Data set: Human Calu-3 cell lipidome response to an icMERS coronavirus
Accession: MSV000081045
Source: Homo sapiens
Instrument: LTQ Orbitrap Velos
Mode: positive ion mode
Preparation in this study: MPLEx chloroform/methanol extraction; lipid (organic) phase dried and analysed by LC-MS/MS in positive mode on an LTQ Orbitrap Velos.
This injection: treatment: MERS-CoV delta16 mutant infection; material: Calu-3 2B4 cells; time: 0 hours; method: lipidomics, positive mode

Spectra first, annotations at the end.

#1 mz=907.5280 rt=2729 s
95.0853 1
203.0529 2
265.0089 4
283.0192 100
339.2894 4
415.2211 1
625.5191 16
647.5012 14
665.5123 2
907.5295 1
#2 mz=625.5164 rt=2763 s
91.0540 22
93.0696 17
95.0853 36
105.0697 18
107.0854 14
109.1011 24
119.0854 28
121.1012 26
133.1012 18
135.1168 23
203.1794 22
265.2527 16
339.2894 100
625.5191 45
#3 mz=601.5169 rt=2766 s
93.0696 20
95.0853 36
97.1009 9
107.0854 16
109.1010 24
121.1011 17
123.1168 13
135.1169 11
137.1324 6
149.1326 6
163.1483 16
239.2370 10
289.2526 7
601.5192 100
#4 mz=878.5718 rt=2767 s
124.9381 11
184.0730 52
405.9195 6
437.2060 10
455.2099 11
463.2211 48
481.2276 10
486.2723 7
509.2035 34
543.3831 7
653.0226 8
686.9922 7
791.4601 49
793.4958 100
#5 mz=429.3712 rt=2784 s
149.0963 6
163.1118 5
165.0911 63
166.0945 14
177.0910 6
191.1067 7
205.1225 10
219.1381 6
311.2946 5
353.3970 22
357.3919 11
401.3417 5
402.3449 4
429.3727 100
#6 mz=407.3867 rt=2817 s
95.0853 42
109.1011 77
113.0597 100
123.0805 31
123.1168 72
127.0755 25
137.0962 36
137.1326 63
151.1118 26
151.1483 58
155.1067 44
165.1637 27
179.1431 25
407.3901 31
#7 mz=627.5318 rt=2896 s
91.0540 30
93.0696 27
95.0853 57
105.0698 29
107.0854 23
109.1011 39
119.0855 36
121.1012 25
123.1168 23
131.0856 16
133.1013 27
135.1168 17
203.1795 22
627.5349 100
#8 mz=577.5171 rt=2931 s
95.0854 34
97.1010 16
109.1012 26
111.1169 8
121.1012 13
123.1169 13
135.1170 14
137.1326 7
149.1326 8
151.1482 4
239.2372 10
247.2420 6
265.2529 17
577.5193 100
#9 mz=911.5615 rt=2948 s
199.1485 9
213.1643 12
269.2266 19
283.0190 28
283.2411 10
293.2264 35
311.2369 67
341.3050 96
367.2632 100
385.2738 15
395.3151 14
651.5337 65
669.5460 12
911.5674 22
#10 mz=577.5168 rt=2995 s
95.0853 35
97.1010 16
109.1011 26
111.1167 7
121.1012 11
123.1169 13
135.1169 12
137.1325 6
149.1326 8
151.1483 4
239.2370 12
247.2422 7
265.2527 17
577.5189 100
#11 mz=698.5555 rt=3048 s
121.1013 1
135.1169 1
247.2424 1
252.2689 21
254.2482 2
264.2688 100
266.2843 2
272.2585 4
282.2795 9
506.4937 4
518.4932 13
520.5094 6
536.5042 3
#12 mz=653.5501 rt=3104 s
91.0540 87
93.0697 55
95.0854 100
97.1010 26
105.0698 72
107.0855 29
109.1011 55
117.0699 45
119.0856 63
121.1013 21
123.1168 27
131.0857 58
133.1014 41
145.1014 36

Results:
1 (907.5280): Likely formula C47H81O13P ([M+Na]+, ion C47H81NaO13P+). Class: Glycerophospholipids.
Peaks: 283.0192: C6H13NaO9P+ | 339.2894: C21H39O3+ | 907.5295: C47H81NaO13P+ precursor
2 (625.5164): Likely formula C41H70O5 ([M+H-H2O]+, ion C41H69O4+). Class: Glycerolipids. Estimated probability 0.98.
Peaks: 91.0540: C7H7+ | 93.0696: C7H9+ | 95.0853: C7H11+ | 105.0697: C8H9+ | 107.0854: C8H11+ | 109.1011: C8H13+ | 119.0854: C9H11+ | 121.1012: C9H13+ | 133.1012: C10H13+ | 135.1168: C10H15+ | 203.1794: C15H23+ | 265.2527: C18H33O+ | 339.2894: C21H39O3+ | 625.5191: C41H69O4+ precursor
3 (601.5169): Likely formula C39H70O5 ([M+H-H2O]+, ion C39H69O4+). Class: Glycerolipids.
Peaks: 93.0696: C7H9+ | 95.0853: C7H11+ | 97.1009: C7H13+ | 107.0854: C8H11+ | 109.1010: C8H13+ | 121.1011: C9H13+ | 123.1168: C9H15+ | 135.1169: C10H15+ | 137.1324: C10H17+ | 149.1326: C11H17+ | 163.1483: C12H19+ | 239.2370: C16H31O+ | 289.2526: C20H33O+ | 601.5192: C39H69O4+ precursor
4 (878.5718): PC 44:12, C52H80NO8P, [M+H]+; phosphatidylcholine by its class-specific fragments.
Peaks: 184.0730: C5H15NO4P+ | 455.2099: C29H29NO4+• | 793.4958: C51H70O5P+ loss of CH11NO3
5 (429.3712): Ion formula C29H49O2+; adduct and structure open. Class: Prenol lipids. Estimated probability 0.92.
Peaks: 149.0963: C10H13O+ | 163.1118: C11H15O+ | 165.0911: C10H13O2+ | 177.0910: C11H13O2+ | 191.1067: C12H15O2+ | 205.1225: C13H17O2+ | 219.1381: C14H19O2+ | 311.2946: C20H39O2+ | 401.3417: C27H45O2+ loss of C2H4 | 429.3727: C29H49O2+ precursor
Ranked candidates for C29H48O2 [M+H]+: 0.30 CC(C)=CCCC(C)CCCC(C)CCCC1(C)CCc2c(C)c(O)c(C)c(C)c2O1 | 0.03 Cc1c(C)c2c(c(C)c1O)CCC(C)(CCCC(C)CCCC(C)CCC1CC1C)O2 | 0.67 not listed
6 (407.3867): Ion formula C27H51O2+; adduct and structure open. Estimated probability 0.94.
Peaks: 95.0853: C7H11+ | 109.1011: C8H13+ | 113.0597: C6H9O2+ | 123.0805: C8H11O+ | 123.1168: C9H15+ | 127.0755: C7H11O2+ | 137.0962: C9H13O+ | 137.1326: C10H17+ | 151.1118: C10H15O+ | 151.1483: C11H19+ | 155.1067: C9H15O2+ | 165.1637: C12H21+ | 179.1431: C12H19O+ | 407.3901: C27H51O2+ precursor
7 (627.5318): Likely formula C41H72O5 ([M+H-H2O]+, ion C41H71O4+). Class: Glycerolipids. Estimated probability 0.96.
Peaks: 91.0540: C7H7+ | 93.0696: C7H9+ | 95.0853: C7H11+ | 105.0698: C8H9+ | 107.0854: C8H11+ | 109.1011: C8H13+ | 119.0855: C9H11+ | 121.1012: C9H13+ | 123.1168: C9H15+ | 131.0856: C10H11+ | 133.1013: C10H13+ | 135.1168: C10H15+ | 203.1795: C15H23+ | 627.5349: C41H71O4+ precursor
8 (577.5171): Ion formula C37H69O4+; adduct and structure open. Class: Glycerolipids.
Peaks: 95.0854: C7H11+ | 97.1010: C7H13+ | 109.1012: C8H13+ | 111.1169: C8H15+ | 121.1012: C9H13+ | 123.1169: C9H15+ | 135.1170: C10H15+ | 137.1326: C10H17+ | 149.1326: C11H17+ | 151.1482: C11H19+ | 239.2372: C16H31O+ | 247.2420: C18H31+ | 265.2529: C18H33O+ | 577.5193: C37H69O4+ precursor
9 (911.5615): Likely formula C49H83O13P ([M+H]+, ion C49H84O13P+). Class: Glycerophospholipids.
Peaks: 199.1485: C15H19+ | 213.1643: C16H21+ | 269.2266: C20H29+ | 283.2411: C21H31+ | 293.2264: C22H29+ | 311.2369: C22H31O+ | 341.3050: C21H41O3+ | 367.2632: C25H35O2+ | 385.2738: C25H37O3+ | 395.3151: C24H43O4+ | 911.5674: C49H84O13P+ precursor
10 (577.5168): Ion formula C37H69O4+; adduct and structure open. Class: Glycerolipids. Estimated probability 1.00.
Peaks: 95.0853: C7H11+ | 97.1010: C7H13+ | 109.1011: C8H13+ | 111.1167: C8H15+ | 121.1012: C9H13+ | 123.1169: C9H15+ | 135.1169: C10H15+ | 137.1325: C10H17+ | 149.1326: C11H17+ | 151.1483: C11H19+ | 239.2370: C16H31O+ | 247.2422: C18H31+ | 265.2527: C18H33O+ | 577.5189: C37H69O4+ precursor
11 (698.5555): [M+H]+ of HexCer 18:1;O2/16:1, C40H75NO8 (rule-based lipid annotation).
Peaks: 252.2689: C17H34N+ | 264.2688: C18H34N+ | 282.2795: C18H36NO+ | 506.4937: C33H64NO2+ | 518.4932: C34H64NO2+ | 520.5094: C34H66NO2+
12 (653.5501): Ion formula C43H73O4+; adduct and structure open. Class: Glycerolipids. Estimated probability 0.98.
Peaks: 91.0540: C7H7+ | 93.0697: C7H9+ | 95.0854: C7H11+ | 97.1010: C7H13+ | 105.0698: C8H9+ | 107.0855: C8H11+ | 109.1011: C8H13+ | 117.0699: C9H9+ | 119.0856: C9H11+ | 121.1013: C9H13+ | 123.1168: C9H15+ | 131.0857: C10H11+ | 133.1014: C10H13+ | 145.1014: C11H13+
